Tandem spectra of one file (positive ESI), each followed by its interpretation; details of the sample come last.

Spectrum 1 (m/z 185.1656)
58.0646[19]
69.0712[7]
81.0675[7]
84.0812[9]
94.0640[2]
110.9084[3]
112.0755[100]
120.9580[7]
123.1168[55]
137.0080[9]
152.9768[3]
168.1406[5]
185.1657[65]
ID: Composition C10H21N2O+; not identified further. Observed at 163 s.
Assigned peaks: 58.0646 C3H8N+; 84.0812 C5H10N+; 112.0755 C6H10NO+ (loss of C4H11N); 123.1168 C9H15+ (loss of CH6N2O); 185.1657 C10H21N2O+ (precursor)

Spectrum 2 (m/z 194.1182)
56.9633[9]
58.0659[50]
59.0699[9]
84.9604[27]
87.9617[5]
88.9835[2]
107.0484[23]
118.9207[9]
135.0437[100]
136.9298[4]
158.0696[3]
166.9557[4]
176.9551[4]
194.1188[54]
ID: Composition C11H16NO2+; not identified further. Observed at 189 s.
Possible structures for C11H16NO2 [M]+ (probability): 0.36 (4-carboxyphenyl)methyl-trimethylazanium, C[N+](C)(C)Cc1ccc(C(=O)O)cc1; 0.05 (3-carboxyphenyl)methyl-trimethylazanium, C[N+](C)(C)Cc1cccc(C(=O)O)c1; 0.59 none of these
Assigned peaks: 58.0659 C3H8N+; 107.0484 C7H7O+ (loss of C4H9NO); 135.0437 C8H7O2+ (loss of C3H9N); 194.1188 C11H16NO2+ (precursor)

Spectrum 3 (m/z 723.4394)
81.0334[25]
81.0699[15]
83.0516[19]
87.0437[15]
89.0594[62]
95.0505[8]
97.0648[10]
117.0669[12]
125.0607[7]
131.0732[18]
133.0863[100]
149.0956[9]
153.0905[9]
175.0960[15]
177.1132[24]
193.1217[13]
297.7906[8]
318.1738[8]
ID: Best structure, with high confidence: HO-PEG16-OH, OCCOCCOCCOCCOCCOCCOCCOCCOCCOCCOCCOCCOCCOCCOCCOCCO (C32H66O17, [M+H]+). Observed at 605 s.
Possible structures for C32H66O17 [M+H]+ (probability): 1.00 HO-PEG16-OH, OCCOCCOCCOCCOCCOCCOCCOCCOCCOCCOCCOCCOCCOCCOCCOCCO; 0.00 none of these
Assigned peaks: 81.0334 C5H5O+; 81.0699 C6H9+; 87.0437 C4H7O2+; 89.0594 C4H9O2+ (*CCOCCO); 97.0648 C6H9O+; 125.0607 C7H9O2+; 133.0863 C6H13O3+ (*CCOCCOCCO); 149.0956 C10H13O+; 153.0905 C9H13O2+; 175.0960 C8H15O4+; 177.1132 C8H17O4+ (*CCOCCOCCOCCO); 193.1217 C12H17O2+

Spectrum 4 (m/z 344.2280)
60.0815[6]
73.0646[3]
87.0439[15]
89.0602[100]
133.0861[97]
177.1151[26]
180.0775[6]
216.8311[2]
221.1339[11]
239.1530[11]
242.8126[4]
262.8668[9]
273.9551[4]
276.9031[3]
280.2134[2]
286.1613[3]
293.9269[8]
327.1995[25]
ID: Composition C14H34NO8+; not identified further. Class: Organooxygen compounds. Observed at 419 s.
Assigned peaks: 87.0439 C4H7O2+; 89.0602 C4H9O2+; 133.0861 C6H13O3+; 177.1151 C11H15NO+•

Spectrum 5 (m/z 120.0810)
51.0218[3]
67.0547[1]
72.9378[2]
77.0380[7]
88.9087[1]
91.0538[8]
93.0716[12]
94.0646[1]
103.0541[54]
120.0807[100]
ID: Composition C8H10N+; not identified further. Observed at 248 s.
Assigned peaks: 77.0380 C6H5+ (loss of C2H5N); 91.0538 C7H7+ (loss of CH3N); 103.0541 C8H7+ (loss of NH3); 120.0807 C8H10N+ (precursor)

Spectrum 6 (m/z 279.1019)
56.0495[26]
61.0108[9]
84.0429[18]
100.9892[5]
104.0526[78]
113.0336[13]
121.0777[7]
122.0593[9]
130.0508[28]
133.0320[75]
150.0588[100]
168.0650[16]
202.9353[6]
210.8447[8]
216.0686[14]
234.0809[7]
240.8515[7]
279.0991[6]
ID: Neutral formula C10H18N2O5S ([M+H]+); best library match gamma-Glutamylmethionine, SMILES C(CC(=O)NC(CCSC)C(=O)O)C(N)C(=O)O. Observed at 244 s.
Assigned peaks: 56.0495 C3H6N+; 61.0108 C2H5S+; 104.0526 C4H10NS+; 122.0593 C7H8NO+; 130.0508 C5H8NO3+ (*C(=O)CCC(N)C(=O)O); 133.0320 C5H9O2S+ (*C(CCSC)C(=O)O); 150.0588 C5H12NO2S+ (*NC(CCSC)C(=O)O); 168.0650 C8H10NO3+; 216.0686 C9H14NO3S+ (loss of CH5NO2); 279.0991 C10H19N2O5S+ (precursor)

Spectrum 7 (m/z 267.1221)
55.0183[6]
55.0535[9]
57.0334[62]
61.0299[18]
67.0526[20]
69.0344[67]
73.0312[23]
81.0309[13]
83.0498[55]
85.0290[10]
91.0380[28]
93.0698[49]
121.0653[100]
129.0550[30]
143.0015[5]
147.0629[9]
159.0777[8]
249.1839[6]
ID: Composition C14H19O5+; not identified further. Observed at 803 s.
Possible structures for C14H20O6 [M+H-H2O]+ (probability): 0.06 Cc1ccc(C2OC(CO)C(O)C(C(O)CO)O2)cc1; 0.06 Cc1ccc(C2OCC(O)C(C(O)C(O)CO)O2)cc1; 0.88 none of these
Assigned peaks: 55.0183 C3H3O+; 55.0535 C4H7+; 57.0334 C3H5O+; 69.0344 C4H5O+; 83.0498 C5H7O+; 85.0290 C4H5O2+; 93.0698 C7H9+; 121.0653 C8H9O+; 129.0550 C6H9O3+

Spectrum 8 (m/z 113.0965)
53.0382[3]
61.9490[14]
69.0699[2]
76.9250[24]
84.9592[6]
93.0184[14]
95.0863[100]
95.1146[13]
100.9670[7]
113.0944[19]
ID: Ion C7H13O+, likely [M+H]+ of C7H12O; structure open. Observed at 443 s.
Possible structures for C7H12O [M+H]+ (probability): 0.46 2-methylcyclohexanone, CC1CCCCC1=O; 0.07 5-Methyl-5-hexen-2-one, C=C(C)CCC(C)=O; 0.03 1-methyl-2-methylidenecyclopentan-1-ol, C=C1CCCC1(C)O; 0.44 none of these
Assigned peaks: 95.0863 C7H11+ (loss of H2O)

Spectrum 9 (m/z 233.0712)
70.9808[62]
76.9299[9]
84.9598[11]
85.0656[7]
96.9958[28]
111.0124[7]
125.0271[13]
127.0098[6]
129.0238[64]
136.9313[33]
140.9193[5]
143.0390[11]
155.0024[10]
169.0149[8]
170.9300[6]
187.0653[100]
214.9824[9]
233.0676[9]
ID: No confident match or formula. Observed at 426 s.

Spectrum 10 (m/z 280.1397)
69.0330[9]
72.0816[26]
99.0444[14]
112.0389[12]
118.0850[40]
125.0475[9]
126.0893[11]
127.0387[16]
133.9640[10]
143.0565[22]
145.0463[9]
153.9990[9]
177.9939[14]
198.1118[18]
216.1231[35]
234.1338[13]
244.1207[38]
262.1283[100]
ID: Ion C11H22NO7+, likely [M+H]+ of C11H21NO7; structure open. Class: Carboxylic acids and derivatives. Observed at 116 s.
Possible structures for C11H21NO7 [M+H]+ (probability): 0.12 CC(C)C(NCC(=O)C(O)C(O)C(O)CO)C(=O)O; 0.08 N-(1-Deoxy-1-fructosyl)valine, CC(C)C(NCC1(O)OC(CO)C(O)C1O)C(=O)O; 0.06 N-(1-deoxy-fructopyranos-1-yl)-valine betaine, CC(C)C(NCC1(O)OCC(O)C(O)C1O)C(=O)O; 0.05 CC(C)C(NC(C=O)C(O)C(O)C(O)CO)C(=O)O; 0.69 none of these
Assigned peaks: 69.0330 C4H5O+; 72.0816 C4H10N+; 99.0444 C5H7O2+; 112.0389 C5H6NO2+; 127.0387 C6H7O3+; 153.9990 C2H4NO7+; 198.1118 C10H16NO3+ (loss of CH6O4); 216.1231 C10H18NO4+ (loss of CH2O2 + H2O); 234.1338 C10H20NO5+ (loss of CH2O2); 262.1283 C11H20NO6+ (loss of H2O)

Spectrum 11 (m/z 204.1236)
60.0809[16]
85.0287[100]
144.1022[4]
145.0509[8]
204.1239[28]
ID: Composition C9H18NO4+; not identified further. Class: Carboxylic acids and derivatives. Observed at 109 s.
Assigned peaks: 60.0809 C3H10N+; 85.0287 C4H5O2+; 204.1239 C9H18NO4+ (precursor)

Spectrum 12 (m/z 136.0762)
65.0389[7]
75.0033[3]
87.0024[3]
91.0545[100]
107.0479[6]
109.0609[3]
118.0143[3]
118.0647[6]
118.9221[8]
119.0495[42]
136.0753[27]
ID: Composition C8H10NO+; not identified further. Observed at 170 s.
Assigned peaks: 65.0389 C5H5+ (loss of C3H5NO); 91.0545 C7H7+ (loss of CH3NO); 118.0647 C8H8N+ (loss of H2O); 119.0495 C8H7O+ (loss of NH3); 136.0753 C8H10NO+ (precursor)

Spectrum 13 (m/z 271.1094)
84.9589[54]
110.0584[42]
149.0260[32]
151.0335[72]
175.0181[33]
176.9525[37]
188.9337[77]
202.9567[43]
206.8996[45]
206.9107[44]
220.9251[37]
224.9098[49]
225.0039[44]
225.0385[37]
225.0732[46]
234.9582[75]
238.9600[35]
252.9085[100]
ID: No confident match or formula. Observed at 520 s.

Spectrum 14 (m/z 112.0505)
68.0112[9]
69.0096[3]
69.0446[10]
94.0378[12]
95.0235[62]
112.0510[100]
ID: Best structure, with high confidence: Cytosine, N=c1ccnc(O)[nH]1 (C4H5N3O, [M+H]+). Class: Diazines. Observed at 131 s.
Possible structures for C4H5N3O [M+H]+ (probability): 0.91 Cytosine, N=c1ccnc(O)[nH]1; 0.09 none of these
Assigned peaks: 69.0446 C3H5N2+ (loss of HNCO); 95.0235 C4H3N2O+ (loss of NH3); 112.0510 C4H6N3O+ (precursor)

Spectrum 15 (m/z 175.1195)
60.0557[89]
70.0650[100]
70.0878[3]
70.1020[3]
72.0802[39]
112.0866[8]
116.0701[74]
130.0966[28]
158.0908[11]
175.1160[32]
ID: Level 2: Arginine | C6H14N4O2 | [M+H]+ | N=C(N)NCCCC(N)C(=O)O. Compound class: Carboxylic acids and derivatives. Observed at 77 s.
Assigned peaks: 70.0650 C4H8N+; 72.0802 C4H10N+; 112.0866 C5H10N3+ (loss of CH5NO2); 116.0701 C5H10NO2+ (*CCCC(N)C(=O)O)

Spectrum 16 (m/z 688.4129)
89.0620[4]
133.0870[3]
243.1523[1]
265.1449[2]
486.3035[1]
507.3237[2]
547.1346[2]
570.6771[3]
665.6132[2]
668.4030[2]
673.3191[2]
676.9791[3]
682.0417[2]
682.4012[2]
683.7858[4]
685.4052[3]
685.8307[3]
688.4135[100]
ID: Unassigned. Observed at 778 s.

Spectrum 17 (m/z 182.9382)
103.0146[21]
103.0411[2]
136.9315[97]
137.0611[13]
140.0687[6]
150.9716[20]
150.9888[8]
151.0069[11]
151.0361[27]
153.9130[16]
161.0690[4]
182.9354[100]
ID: Not annotated. Observed at 304 s.

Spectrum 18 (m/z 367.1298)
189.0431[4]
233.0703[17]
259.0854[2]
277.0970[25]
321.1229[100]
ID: Ion C20H19N2O5+; neutral C20H18N2O5, RDBE 13; structure open. Observed at 380 s.
Assigned peaks: 233.0703 C15H9N2O+; 277.0970 C17H13N2O2+ (loss of C3H6O3); 321.1229 C19H17N2O3+ (loss of CH2O2)

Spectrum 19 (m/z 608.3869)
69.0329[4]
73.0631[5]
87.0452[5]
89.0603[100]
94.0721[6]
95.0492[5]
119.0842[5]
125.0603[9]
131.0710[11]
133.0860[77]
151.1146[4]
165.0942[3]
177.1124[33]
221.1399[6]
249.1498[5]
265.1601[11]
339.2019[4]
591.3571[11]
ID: Best structure, with high confidence: HO-PEG13-OH, OCCOCCOCCOCCOCCOCCOCCOCCOCCOCCOCCOCCOCCO (C26H54O14, [M+NH4]+). Class: Organooxygen compounds. Observed at 562 s.
Possible structures for C26H54O14 [M+NH4]+ (probability): 0.92 HO-PEG13-OH, OCCOCCOCCOCCOCCOCCOCCOCCOCCOCCOCCOCCOCCO; 0.08 none of these
Assigned peaks: 69.0329 C4H5O+; 89.0603 C4H9O2+ (*CCOCCO); 95.0492 C6H7O+; 125.0603 C7H9O2+; 131.0710 C6H11O3+; 133.0860 C6H13O3+ (*CCOCCOCCO); 177.1124 C8H17O4+ (*CCOCCOCCOCCO); 249.1498 C15H21O3+; 265.1601 C19H21O+; 591.3571 C26H55O14+ (loss of NH3)

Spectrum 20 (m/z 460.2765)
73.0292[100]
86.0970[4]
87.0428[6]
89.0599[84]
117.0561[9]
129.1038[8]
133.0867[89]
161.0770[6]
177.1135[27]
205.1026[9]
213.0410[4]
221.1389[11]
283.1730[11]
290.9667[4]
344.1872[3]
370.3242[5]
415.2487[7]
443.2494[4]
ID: Ion C19H42NO11+, likely [M+NH4]+ of C19H38O11; structure open. Class: Carboxylic acids and derivatives. Observed at 523 s.
Possible structures for C19H38O11 [M+NH4]+ (probability): 0.21 O=COCCOCCOCCOCCOCCOCCOCCOCCOCCO (in silico); 0.79 none of these
Assigned peaks: 73.0292 C3H5O2+; 89.0599 C4H9O2+; 133.0867 C6H13O3+; 221.1389 C10H21O5+; 443.2494 C19H39O11+ (loss of NH3)

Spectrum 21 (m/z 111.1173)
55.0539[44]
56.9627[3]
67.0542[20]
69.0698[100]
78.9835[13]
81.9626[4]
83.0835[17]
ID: Composition C8H15+; not identified further. Observed at 507 s.
Assigned peaks: 55.0539 C4H7+ (loss of C4H8); 67.0542 C5H7+ (loss of C3H8); 69.0698 C5H9+ (loss of C3H6)

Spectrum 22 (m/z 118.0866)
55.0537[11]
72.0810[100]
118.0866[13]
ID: Composition C5H12NO2+; not identified further. Class: Carboxylic acids and derivatives. Observed at 109 s.
Assigned peaks: 55.0537 C4H7+ (loss of CH5NO2); 72.0810 C4H10N+ (loss of CH2O2); 118.0866 C5H12NO2+ (precursor)

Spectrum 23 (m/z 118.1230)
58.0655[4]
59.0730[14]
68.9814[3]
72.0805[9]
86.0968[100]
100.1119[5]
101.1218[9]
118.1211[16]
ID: Composition C6H16NO+; not identified further. Observed at 152 s.
Assigned peaks: 72.0805 C4H10N+ (loss of C2H6O); 86.0968 C5H12N+ (loss of CH4O); 100.1119 C6H14N+ (loss of H2O)

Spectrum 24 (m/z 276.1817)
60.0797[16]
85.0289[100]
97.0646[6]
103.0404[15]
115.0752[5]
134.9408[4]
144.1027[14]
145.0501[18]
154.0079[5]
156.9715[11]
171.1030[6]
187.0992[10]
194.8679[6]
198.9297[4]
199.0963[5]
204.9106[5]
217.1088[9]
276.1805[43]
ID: Fragments are those of a acylcarnitine. Mass fits CAR 6:0;O, C13H25NO5, as [M+H]+. Observed at 291 s.
Assigned peaks: 85.0289 C4H5O2+; 97.0646 C6H9O+; 115.0752 C6H11O2+; 144.1027 C7H14NO2+; 145.0501 C6H9O4+; 199.0963 C10H15O4+ (loss of C3H11NO); 276.1805 C13H26NO5+ (precursor)

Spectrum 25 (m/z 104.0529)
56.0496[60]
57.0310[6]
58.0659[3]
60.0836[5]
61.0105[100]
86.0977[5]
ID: Composition C4H10NS+; not identified further. Possibly formed in the source. Observed at 120 s.
Assigned peaks: 56.0496 C3H6N+ (loss of CH4S); 61.0105 C2H5S+ (loss of C2H5N)

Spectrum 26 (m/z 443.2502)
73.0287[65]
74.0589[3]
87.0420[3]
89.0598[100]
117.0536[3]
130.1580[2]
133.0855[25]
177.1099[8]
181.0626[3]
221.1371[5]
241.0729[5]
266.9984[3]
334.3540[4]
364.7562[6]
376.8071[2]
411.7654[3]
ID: Composition C19H39O11+; not identified further. Another ion of the same compound would help confirm this. Observed at 522 s.
Assigned peaks: 73.0287 C3H5O2+; 89.0598 C4H9O2+; 133.0855 C6H13O3+

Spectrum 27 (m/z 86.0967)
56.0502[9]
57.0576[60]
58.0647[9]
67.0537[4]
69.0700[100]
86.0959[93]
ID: Ion C5H12N+, likely [M+H]+ of C5H11N; structure open. Observed at 165 s.
Possible structures for C5H11N [M+H]+ (probability): 0.12 pentan-2-imine, CCCC(C)=N; 0.07 2-methylbutan-1-imine, CCC(C)C=N; 0.81 none of these
Assigned peaks: 56.0502 C3H6N+ (loss of C2H6); 58.0647 C3H8N+ (loss of C2H4); 69.0700 C5H9+ (loss of NH3); 86.0959 C5H12N+ (precursor)

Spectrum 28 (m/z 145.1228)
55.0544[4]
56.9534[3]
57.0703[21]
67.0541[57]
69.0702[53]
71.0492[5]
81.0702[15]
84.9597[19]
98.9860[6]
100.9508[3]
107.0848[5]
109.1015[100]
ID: Ion C8H17O2+, likely [M+H]+ of C8H16O2; structure open. Observed at 569 s.
Assigned peaks: 57.0703 C4H9+ (loss of C4H8O2); 67.0541 C5H7+ (loss of C3H10O2); 69.0702 C5H9+ (loss of C3H8O2); 71.0492 C4H7O+ (loss of C4H10O); 81.0702 C6H9+ (loss of C2H8O2); 109.1015 C8H13+ (loss of 2 H2O)

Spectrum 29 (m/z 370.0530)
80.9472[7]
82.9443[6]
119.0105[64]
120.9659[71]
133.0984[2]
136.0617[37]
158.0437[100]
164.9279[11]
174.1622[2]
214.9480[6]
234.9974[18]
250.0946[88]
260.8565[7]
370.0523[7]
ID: Neutral formula C10H14N5O7P ([M+Na]+); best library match adenosine 5'-monophosphate, SMILES n1cn(C2OC(COP(=O)(O)O)C(O)C2O)c2ncnc(N)c12. Observed at 126 s.
Assigned peaks: 119.0105 C5H4NaO2+; 136.0617 C5H6N5+ protonated adenine; 158.0437 C5H5N5Na+; 370.0523 C10H14N5NaO7P+ (precursor)

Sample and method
Source: Mus musculus
Instrument: 6545 Q-TOF LC/MS
This injection: material: bronchoalveolar lavage fluid; health: ARDS model; treatment: LPS-induced ARDS, no EV; latitude and longitude as deposited: 40.00 N, 83.02 W; extract: chloroform-methanol-water (1:3:1)
Data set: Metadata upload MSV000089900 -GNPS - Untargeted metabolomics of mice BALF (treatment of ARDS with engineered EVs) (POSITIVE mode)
